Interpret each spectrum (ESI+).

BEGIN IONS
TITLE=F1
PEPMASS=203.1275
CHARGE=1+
55.0548 30 C4H7+
57.0340 14 C3H5O+
67.0547 13 C5H7+
69.0703 18 C5H9+
81.0702 11 C6H9+
83.0858 100 C6H11+
84.9598 6
93.0700 23 C7H9+
95.0857 11 C7H11+
107.0856 7 C8H11+
111.0805 35 C7H11O+
123.0805 52
129.0910 9 C7H13O2+
141.0912 15 C8H13O2+
151.0756 49 C9H11O2+
169.0862 38 C9H13O3+
187.0966 43 C9H15O4+
203.1278 46 precursor
END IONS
The ion is C10H19O4+. Retention time: 1.8 min.

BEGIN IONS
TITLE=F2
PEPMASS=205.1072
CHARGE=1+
79.0544 7 C6H7+
81.0702 15 C6H9+
84.9598 3
95.0857 24 C7H11+
105.0700 11 C8H9+
123.0805 100
124.0842 4
128.9509 3
141.0910 14 C8H13O2+
151.0756 57 C9H11O2+
159.0205 4
163.9406 5
168.0260 8
169.0861 30 C9H13O3+
174.0441 4
187.0968 24 C9H15O4+
END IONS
Level 3: related to the [M+H]+ ion of Hydroxysebacic acid, O=C(O)CCCCCCC(O)CC(=O)O, with -CH2 (-14.0157 Da). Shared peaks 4, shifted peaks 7. Ion C9H17O5+, neutral C9H16O5. The link is tentative. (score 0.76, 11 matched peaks). Retention time: 1.5 min.

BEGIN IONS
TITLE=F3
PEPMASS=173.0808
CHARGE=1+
81.0701 44 C6H9+
93.0700 9 C7H9+
95.0857 10 C7H11+
97.0650 20 C6H9O+
99.0443 10 C5H7O2+
109.0649 70 C7H9O+
111.0443 27 C6H7O2+
122.0194 33
127.0755 32 C7H11O2+
130.0465 13
132.0038 10
137.0599 100 C8H9O2+
138.0258 14
148.9772 9
150.0144 56
155.0704 19 C8H11O3+
155.1068 18
173.0808 14 precursor
END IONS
The ion is C8H13O4+. Retention time: 1.3 min.

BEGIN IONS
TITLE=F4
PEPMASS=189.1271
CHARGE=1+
69.0702 35 C5H9+
84.9597 21
88.9527 20
93.0701 19 C7H9+
97.1012 32 C7H13+
105.0699 24 C8H9+
107.0857 19 C8H11+
118.0650 17
121.9660 32
125.0962 41
145.1013 19 C11H13+
146.0600 71
147.1168 100 C11H15+
153.0547 17
156.0933 19 C12H12+•
171.0653 35
171.1169 41 C13H15+
189.1275 54 precursor
END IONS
The ion is C13H17O+. Retention time: 1.1 min.

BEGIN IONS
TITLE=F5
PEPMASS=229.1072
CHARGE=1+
71.0494 11 C4H7O+
81.0702 13 C6H9+
95.0857 17 C7H11+
99.0442 27 C5H7O2+
109.1012 11 C8H13+
119.0856 13 C9H11+
123.0805 23
137.0962 12 C9H13O+
141.0911 19 C8H13O2+
147.0805 15 C10H11O+
151.0757 12 C9H11O2+
165.0912 36 C10H13O2+
169.0862 100 C9H13O3+
175.0756 11 C11H11O2+
183.1018 37 C10H15O3+
193.0862 29 C11H13O3+
193.1224 18
211.0968 31 C11H15O4+
END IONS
The ion is C11H17O5+. Retention time: 2.2 min.

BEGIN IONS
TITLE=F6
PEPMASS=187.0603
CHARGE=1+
79.0545 8 C6H7+
81.0701 19 C6H9+
84.9599 5
95.0856 31
105.0700 10
109.0285 7 C6H5O2+
109.0649 7 C7H9O+
111.0443 5 C6H7O2+
123.0806 94
127.0391 53 C6H7O3+
141.0548 19 C7H9O3+
141.0909 12
151.0756 38
155.0341 100 C7H7O4+
163.9406 4
169.0500 4 C8H9O4+
169.0861 20
187.0610 4 precursor
END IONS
Likely formula C8H10O5 ([M+H]+, ion C8H11O5+). Retention time: 1.5 min.
Structure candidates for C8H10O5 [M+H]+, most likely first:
  methyl 2-(3-methoxy-5-oxo-2H-furan-2-yl)acetate, COC(=O)CC1OC(=O)C=C1OC: 18%
  other: 82%

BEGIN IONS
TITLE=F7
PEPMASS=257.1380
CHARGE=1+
95.0492 14 C6H7O+
95.0856 14 C7H11+
97.0650 16 C6H9O+
99.0442 42 C5H7O2+
105.0701 21 C8H9+
107.0857 19 C8H11+
111.0806 23 C7H11O+
123.0807 19
125.0961 14
133.0649 63 C9H9O+
137.0598 100 C8H9O2+
140.0683 22
141.0910 22 C8H13O2+
165.0913 37 C10H13O2+
217.0385 16
221.1174 15 C13H17O3+
239.1269 19 C13H19O4+
257.1365 24 precursor
END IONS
Likely formula C13H20O5 ([M+H]+, ion C13H21O5+). Retention time: 1.8 min.

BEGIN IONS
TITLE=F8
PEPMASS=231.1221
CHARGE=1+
55.0548 19 C4H7+
57.0341 12 C3H5O+
69.0703 14 C5H9+
83.0858 100 C6H11+
99.0442 17 C5H7O2+
111.0805 54 C7H11O+
139.0755 11 C8H11O2+
153.0912 29 C9H13O2+
157.0862 26 C8H13O3+
175.0967 73 C8H15O4+
177.0911 14 C11H13O2+
179.1070 15
195.1018 18 C11H15O3+
196.1333 18
197.1176 14
213.1123 39 C11H17O4+
214.1443 23
231.1224 43 precursor
END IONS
Likely formula C11H18O5 ([M+H]+, ion C11H19O5+). Retention time: 2.1 min.
Structure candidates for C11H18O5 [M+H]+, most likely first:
  8-(oxiran-2-ylmethoxy)-8-oxooctanoic acid, O=C(O)CCCCCCC(=O)OCC1CO1: 28%
  other: 72%

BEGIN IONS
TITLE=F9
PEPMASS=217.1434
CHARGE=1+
55.0548 55 C4H7+
57.0340 24 C3H5O+
79.0545 37 C6H7+
81.0701 21 C6H9+
83.0857 36 C6H11+
93.0575 22
97.1013 100 C7H13+
107.0856 42 C8H11+
108.0444 28
125.0962 64
150.0282 50
153.0911 17 C9H13O2+
156.0115 47
171.9851 22
182.0089 36
183.1018 17 C10H15O3+
189.9959 53
217.1437 96 precursor
END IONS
The ion is C11H21O4+. May be an in-source fragment. Retention time: 2.1 min.

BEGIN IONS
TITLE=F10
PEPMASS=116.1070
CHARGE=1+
56.9653 9
57.0340 2 C3H5O+
57.0704 2 C4H9+
69.0702 1 C5H9+
70.0655 1 C4H8N+
71.0495 2 C4H7O+
71.0859 15 C5H11+
72.0282 1
74.0604 22 C3H8NO+
74.0967 1 C4H12N+
86.0602 2 C4H8NO+
88.0759 15 C4H10NO+
98.0967 1
99.0806 3 C6H11O+
116.1071 100 precursor
END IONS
The ion is C6H14NO+. Likely class: Fatty Acyls. Retention time: 2.1 min.

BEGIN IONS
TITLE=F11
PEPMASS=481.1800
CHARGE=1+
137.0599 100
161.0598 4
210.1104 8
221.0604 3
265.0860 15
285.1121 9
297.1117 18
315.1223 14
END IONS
Unassigned. Retention time: 2.1 min.

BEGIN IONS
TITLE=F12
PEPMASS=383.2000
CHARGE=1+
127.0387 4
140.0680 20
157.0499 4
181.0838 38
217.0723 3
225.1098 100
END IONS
Unassigned. Retention time: 1.1 min.

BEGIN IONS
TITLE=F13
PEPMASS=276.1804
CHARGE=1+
95.0492 19 C6H7O+
97.0650 27 C6H9O+
99.0442 40 C5H7O2+
101.0598 20 C5H9O2+
111.0805 31 C7H11O+
127.0753 19 C7H11O2+
155.1069 22 C9H15O2+
163.1120 18 C11H15O+
177.1274 19 C12H17O+
181.0863 20 C10H13O3+
205.1225 62 C13H17O2+
211.1328 21 C12H19O3+
223.0991 15
223.1331 97 C13H19O3+
241.1071 39
241.1436 100 C13H21O4+
259.1162 18
259.1535 29 C13H23O5+
END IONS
The ion is C13H26NO5+. Retention time: 2.0 min.

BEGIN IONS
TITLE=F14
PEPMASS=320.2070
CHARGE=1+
70.0655 30
85.0650 17 C5H9O+
95.0861 19 C7H11+
97.0650 17 C6H9O+
99.0441 30 C5H7O2+
101.0597 16 C5H9O2+
111.0805 22 C7H11O+
121.1013 15
123.0804 29
141.0914 17 C8H13O2+
167.1068 25 C10H15O2+
181.0500 48
191.1070 21 C12H15O2+
209.1174 79 C12H17O3+
231.1382 23 C15H19O2+
249.1488 69 C15H21O3+
267.1592 100 C15H23O4+
279.1212 20
END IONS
The ion is C15H30NO6+. Retention time: 2.0 min.

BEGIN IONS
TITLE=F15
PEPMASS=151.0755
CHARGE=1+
56.9653 30
67.0546 26 C5H7+
81.0700 36 C6H9+
91.0543 29 C7H7+
93.0700 34 C7H9+
95.0492 30 C6H7O+
95.0856 81 C7H11+
100.0243 36
105.0699 96 C8H9+
109.0648 48 C7H9O+
117.0386 45
122.0192 64
123.0805 100
125.0177 27
128.0192 77
130.0465 26
133.0647 50 C9H9O+
151.0753 54 precursor
END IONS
The ion is C9H11O2+. Retention time: 1.1 min.

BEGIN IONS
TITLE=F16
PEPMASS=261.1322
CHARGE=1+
79.0545 10 C6H7+
81.0701 18 C6H9+
95.0856 31 C7H11+
97.0649 6 C6H9O+
99.0442 10 C5H7O2+
105.0700 12 C8H9+
109.0649 10 C7H9O+
123.0805 100
141.0910 23 C8H13O2+
151.0755 43 C9H11O2+
169.0862 16 C9H13O3+
179.1068 6 C11H15O2+
185.0806 5 C9H13O4+
187.0967 23 C9H15O4+
215.0594 6
225.1125 9 C12H17O4+
243.1228 40 C12H19O5+
261.1317 8 precursor
END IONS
Likely formula C12H20O6 ([M+H]+, ion C12H21O6+). Retention time: 2.0 min.

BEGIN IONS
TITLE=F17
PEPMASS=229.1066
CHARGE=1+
81.0702 52 C6H9+
85.0650 47 C5H9O+
95.0856 55 C7H11+
99.0441 67 C5H7O2+
107.0856 45 C8H11+
109.0650 52 C7H9O+
123.0804 70
125.0598 55 C7H9O2+
141.0550 46 C7H9O3+
151.0755 69 C9H11O2+
165.0912 84 C10H13O2+
167.0703 100 C9H11O3+
167.1070 50 C10H15O2+
181.0498 44 C9H9O4+
183.1018 85 C10H15O3+
193.0861 98 C11H13O3+
193.1226 45
203.0598 48
END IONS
Likely formula C11H16O5 ([M+H]+, ion C11H17O5+). Retention time: 1.4 min.

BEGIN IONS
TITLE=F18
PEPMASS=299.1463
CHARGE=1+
70.0654 1
89.0599 10 C4H9O2+
95.0490 1 C6H7O+
99.0443 2 C5H7O2+
133.0862 5
165.0898 1
167.0685 1 C7H12NaO3+
177.1121 1 C8H17O4+
195.0994 1
225.1105 1 C10H18NaO4+
241.1053 1 C10H18NaO5+
251.1255 11 C12H20NaO4+
253.0750 1
269.1362 1 C12H22NaO5+
271.0850 1
281.1357 15 C13H22NaO5+
283.1747 4
299.1462 100 precursor
END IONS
Likely formula C13H24O6 ([M+Na]+, ion C13H24NaO6+). Retention time: 1.6 min.

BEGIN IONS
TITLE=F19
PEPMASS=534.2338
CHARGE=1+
137.0598 100 C8H9O2+
147.0441 6 C9H7O2+
149.0599 8 C9H9O2+
161.0599 7 C10H9O2+
167.0705 10 C9H11O3+
179.0706 6 C10H11O3+
265.0848 5 C17H13O3+
271.0964 38 C16H15O4+
272.1001 3
273.1123 4 C16H17O4+
285.1120 9 C17H17O4+
297.1117 11 C18H17O4+
315.1221 10 C18H19O5+
END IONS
Likely formula C27H32O10 ([M+NH4]+, ion C27H36NO10+). Likely class: Dibenzylbutane lignans. Retention time: 2.2 min.
Structure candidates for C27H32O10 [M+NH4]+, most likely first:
  COc1cc(C(O)C(CO)Oc2ccc(C(O)C(CO)c3ccc(O)c(OC)c3)cc2OC)ccc1O: 44%
  COc1cc(C(O)C(CO)Oc2ccc(C(O)C(CO)Oc3ccccc3OC)cc2OC)ccc1O: 6%
  other: 50%

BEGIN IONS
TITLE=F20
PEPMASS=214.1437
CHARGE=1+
81.0702 39 C6H9+
85.0650 40 C5H9O+
93.0701 46 C7H9+
95.0493 56 C6H7O+
95.0857 48 C7H11+
107.0492 56 C7H7O+
107.0856 62 C8H11+
109.0651 42 C7H9O+
111.0805 31 C7H11O+
125.0961 38
135.0805 94
140.0470 69 C7H8O3+•
149.0963 32 C10H13O+
153.0911 90 C9H13O2+
155.0705 100 C8H11O3+
163.0392 61
167.1070 29 C10H15O2+
195.1011 42
END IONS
Likely formula C11H16O3 ([M+NH4]+, ion C11H20NO3+). Retention time: 1.6 min.

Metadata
Source: Homo sapiens
MS platform: Q Exactive
Preparation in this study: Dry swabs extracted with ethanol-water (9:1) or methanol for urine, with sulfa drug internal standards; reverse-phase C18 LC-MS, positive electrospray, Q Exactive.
Clinical group: healthy
Method: C18 positive ESI, Q Exactive
Material: nasal cavity
Extract: ethanol-water (9:1)
Study: Amerindians UrbanizationGradient
